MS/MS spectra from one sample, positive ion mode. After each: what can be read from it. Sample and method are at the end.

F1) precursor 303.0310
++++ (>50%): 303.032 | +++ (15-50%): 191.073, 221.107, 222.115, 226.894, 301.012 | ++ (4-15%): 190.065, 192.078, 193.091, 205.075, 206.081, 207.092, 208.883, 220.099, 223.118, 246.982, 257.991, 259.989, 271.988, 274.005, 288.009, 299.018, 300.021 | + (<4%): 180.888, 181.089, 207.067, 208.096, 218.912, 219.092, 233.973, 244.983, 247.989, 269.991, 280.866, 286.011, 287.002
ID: Unassigned. tR 395 s.

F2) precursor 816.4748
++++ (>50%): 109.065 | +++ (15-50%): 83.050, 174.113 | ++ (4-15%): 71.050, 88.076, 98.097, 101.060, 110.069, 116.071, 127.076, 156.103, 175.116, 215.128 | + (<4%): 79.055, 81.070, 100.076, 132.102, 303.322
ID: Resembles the [M+H]+ spectrum of midecamycin (CCC(=O)OC1CC(=O)OC(C)CC=CC=CC(O)C(C)CC(CC=O)C(OC2OC(C)C(OC3CC(C)(O)C(OC(=O)CC)C(C)O3)C(N(C)C)C2O)C1OC, m/z 814.4583); the precursor differs by +H2. Formula C41H69NO15, [M+H]+. Most simply two more hydrogens (a reduced form), position undetermined. The link is tentative. tR 358 s.
Fragment ions: 79.055 C6H7+ | 81.070 C6H9+ | 83.050 C5H7O+ | 88.076 C4H10NO+ | 98.097 C6H12N+ | 100.076 C5H10NO+ | 109.065 C7H9O+ | 116.071 C5H10NO2+ | 127.076 C7H11O2+ | 132.102 C6H14NO2+ | 156.103 C8H14NO2+ | 174.113 C8H16NO3+

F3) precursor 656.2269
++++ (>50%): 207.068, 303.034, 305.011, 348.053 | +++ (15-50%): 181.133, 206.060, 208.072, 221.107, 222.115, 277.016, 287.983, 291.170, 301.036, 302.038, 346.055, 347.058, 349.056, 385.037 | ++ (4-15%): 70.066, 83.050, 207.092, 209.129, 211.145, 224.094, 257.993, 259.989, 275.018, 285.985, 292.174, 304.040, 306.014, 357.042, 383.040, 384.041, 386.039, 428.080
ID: Unassigned. tR 368 s.

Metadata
Mass spectrometer: Q Exactive HF
Preparation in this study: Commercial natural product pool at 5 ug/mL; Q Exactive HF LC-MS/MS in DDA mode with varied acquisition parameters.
Dose: 5 ug/mL
Material: commercial natural products pool
Method: DDA, isolation window setting 4
Title: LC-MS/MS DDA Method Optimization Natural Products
